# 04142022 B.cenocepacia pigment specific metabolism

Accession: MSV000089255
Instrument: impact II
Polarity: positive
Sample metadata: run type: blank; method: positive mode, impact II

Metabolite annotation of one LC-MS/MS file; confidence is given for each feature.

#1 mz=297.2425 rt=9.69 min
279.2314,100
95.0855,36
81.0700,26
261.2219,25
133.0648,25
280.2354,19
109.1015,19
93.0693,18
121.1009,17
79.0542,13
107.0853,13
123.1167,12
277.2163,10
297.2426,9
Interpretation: The ion is C18H33O3+. Estimated probability 1.00.
Assigned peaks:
  297.2426: C18H33O3+ precursor
  279.2314: C18H31O2+
  133.0648: C9H9O+
  123.1167: C9H15+
  121.1009: C9H13+
  109.1015: C8H13+
  107.0853: C8H11+
  95.0855: C7H11+
  93.0693: C7H9+
  81.0700: C6H9+
  79.0542: C6H7+

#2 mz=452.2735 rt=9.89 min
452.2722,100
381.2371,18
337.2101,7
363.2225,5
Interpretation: Likely formula C21H39N3O6 ([M+Na]+, ion C21H39N3NaO6+). Estimated probability 0.97.
Assigned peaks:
  452.2722: C21H39N3NaO6+ precursor
  381.2371: C20H33N2O5+
  337.2101: C16H30N2NaO4+

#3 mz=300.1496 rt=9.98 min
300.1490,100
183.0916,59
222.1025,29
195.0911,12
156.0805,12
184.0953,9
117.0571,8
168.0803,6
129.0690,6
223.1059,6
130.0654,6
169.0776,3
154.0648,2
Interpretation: Likely formula C20H17N3 ([M+H]+, ion C20H18N3+). Class: Indoles and derivatives. Estimated probability 0.99.
Assigned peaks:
  300.1490: C20H18N3+ precursor
  222.1025: C14H12N3+
  195.0911: C13H11N2+
  183.0916: C12H11N2+
  168.0803: C12H10N+
  156.0805: C11H10N+
  154.0648: C11H8N+
  130.0654: C9H8N+
  129.0690: C10H9+
  117.0571: C8H7N+•
Ranked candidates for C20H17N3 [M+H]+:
  c1ccc(Cc2cnc(Cc3c[nH]c4ccccc34)cn2)cc1 (in silico) 0.22
  other 0.78

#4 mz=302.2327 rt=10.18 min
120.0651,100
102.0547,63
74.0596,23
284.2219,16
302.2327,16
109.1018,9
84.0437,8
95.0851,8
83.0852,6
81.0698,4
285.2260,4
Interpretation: Likely formula C16H31NO4 ([M+H]+, ion C16H32NO4+). Estimated probability 0.99.
Assigned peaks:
  302.2327: C16H32NO4+ precursor
  284.2219: C16H30NO3+
  120.0651: C4H10NO3+
  109.1018: C8H13+
  102.0547: C4H8NO2+
  95.0851: C7H11+
  84.0437: C4H6NO+
  83.0852: C6H11+
  81.0698: C6H9+
  74.0596: C3H8NO+
Ranked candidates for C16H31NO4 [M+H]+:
  Thr-C12:0, CCCCCCCCCCCC(=O)NC(C(=O)O)C(C)O 0.21
  other 0.79

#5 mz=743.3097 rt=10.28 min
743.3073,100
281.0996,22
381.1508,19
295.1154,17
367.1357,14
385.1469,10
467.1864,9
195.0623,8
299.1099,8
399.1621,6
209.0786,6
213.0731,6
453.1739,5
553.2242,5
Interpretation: Likely formula C33H52O17 ([M+Na]+, ion C33H52NaO17+). Class: Carboxylic acids and derivatives. Estimated probability 0.99.
Assigned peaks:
  743.3073: C33H52NaO17+ precursor
  553.2242: C25H38NaO12+
  467.1864: C21H32NaO10+
  399.1621: C17H28NaO9+
  385.1469: C16H26NaO9+
  381.1508: C17H26NaO8+
  367.1357: C16H24NaO8+
  299.1099: C12H20NaO7+
  295.1154: C13H20NaO6+
  281.0996: C12H18NaO6+
  213.0731: C8H14NaO5+
  209.0786: C9H14NaO4+
  195.0623: C8H12NaO4+
Ranked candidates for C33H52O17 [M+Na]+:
  COC(=O)CC(C)OC(=O)CC(C)OC(=O)CC(C)OC(=O)CC(C)OC(=O)CC(C)OC(=O)CC(C)OC(=O)CC(C)OC(=O)CC(C)O (in silico) 0.16
  other 0.84

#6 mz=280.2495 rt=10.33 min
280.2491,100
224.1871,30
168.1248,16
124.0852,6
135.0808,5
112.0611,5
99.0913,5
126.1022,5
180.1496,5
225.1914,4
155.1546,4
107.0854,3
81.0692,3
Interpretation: Likely formula C15H29N5 ([M+H]+, ion C15H30N5+). Class: Organonitrogen compounds. Estimated probability 0.98.
Assigned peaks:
  280.2491: C15H30N5+ precursor
  224.1871: C11H22N5+
  180.1496: C10H18N3+
  168.1248: C7H14N5+
  155.1546: C9H19N2+
  126.1022: C6H12N3+
  107.0854: C8H11+
  99.0913: C5H11N2+
  81.0692: C6H9+

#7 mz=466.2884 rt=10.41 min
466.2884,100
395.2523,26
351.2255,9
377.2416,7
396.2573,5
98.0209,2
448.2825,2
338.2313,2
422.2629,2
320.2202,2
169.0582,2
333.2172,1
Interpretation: Likely formula C22H41N3O6 ([M+Na]+, ion C22H41N3NaO6+). Estimated probability 0.94.
Assigned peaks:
  466.2884: C22H41N3NaO6+ precursor
  351.2255: C17H32N2NaO4+
  338.2313: C19H32NO4+
  333.2172: C19H29N2O3+
  320.2202: C17H31NNaO3+
  169.0582: C5H10N2NaO3+
  98.0209: C2H5NNaO2+

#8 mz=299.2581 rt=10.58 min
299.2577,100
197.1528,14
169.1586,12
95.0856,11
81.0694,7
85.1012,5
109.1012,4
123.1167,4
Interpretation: The ion is C18H35O3+. Estimated probability 0.99.
Assigned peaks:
  299.2577: C18H35O3+ precursor
  197.1528: C12H21O2+
  169.1586: C11H21O+
  123.1167: C9H15+
  109.1012: C8H13+
  95.0856: C7H11+
  85.1012: C6H13+
  81.0694: C6H9+

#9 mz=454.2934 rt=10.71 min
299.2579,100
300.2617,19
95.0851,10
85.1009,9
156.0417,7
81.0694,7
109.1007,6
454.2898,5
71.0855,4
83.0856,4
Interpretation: The ion is C21H45NO7P+. Class: Glycerophospholipids. Estimated probability 0.98.
Assigned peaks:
  454.2898: C21H45NO7P+ precursor
  299.2579: C18H35O3+
  156.0417: C3H11NO4P+
  109.1007: C8H13+
  95.0851: C7H11+
  85.1009: C6H13+
  83.0856: C6H11+
  81.0694: C6H9+
  71.0855: C5H11+

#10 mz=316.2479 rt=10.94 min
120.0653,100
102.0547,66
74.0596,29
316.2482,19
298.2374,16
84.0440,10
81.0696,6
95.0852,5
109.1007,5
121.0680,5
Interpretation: The ion is C17H34NO4+. Class: Carboxylic acids and derivatives. Estimated probability 1.00.
Assigned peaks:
  316.2482: C17H34NO4+ precursor
  298.2374: C17H32NO3+
  120.0653: C4H10NO3+
  109.1007: C8H13+
  102.0547: C4H8NO2+
  95.0852: C7H11+
  84.0440: C4H6NO+
  81.0696: C6H9+
  74.0596: C3H8NO+

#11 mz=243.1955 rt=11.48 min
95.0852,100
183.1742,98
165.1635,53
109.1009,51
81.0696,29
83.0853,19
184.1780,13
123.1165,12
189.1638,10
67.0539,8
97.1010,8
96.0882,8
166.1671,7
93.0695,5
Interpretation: The ion is C14H27O3+. Estimated probability 1.00.
Assigned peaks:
  189.1638: C14H21+
  183.1742: C12H23O+
  165.1635: C12H21+
  123.1165: C9H15+
  109.1009: C8H13+
  97.1010: C7H13+
  95.0852: C7H11+
  93.0695: C7H9+
  83.0853: C6H11+
  81.0696: C6H9+
  67.0539: C5H7+

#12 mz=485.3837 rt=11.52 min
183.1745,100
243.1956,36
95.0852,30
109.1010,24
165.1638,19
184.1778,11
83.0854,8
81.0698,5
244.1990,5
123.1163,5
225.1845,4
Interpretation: Best ion formula, uncertain: C28H53O6+. Estimated probability 0.89.
Assigned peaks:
  243.1956: C14H27O3+
  225.1845: C14H25O2+
  183.1745: C12H23O+
  165.1638: C12H21+
  123.1163: C9H15+
  109.1010: C8H13+
  95.0852: C7H11+
  83.0854: C6H11+
  81.0698: C6H9+
Ranked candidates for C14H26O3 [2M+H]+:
  [(Z)-12-hydroxydodec-9-enyl] acetate, CC(=O)OCCCCCCCCC=CCCO 0.06
  CC(=O)CCCCCCCCCCOC(C)=O (in silico) 0.05
  other 0.89
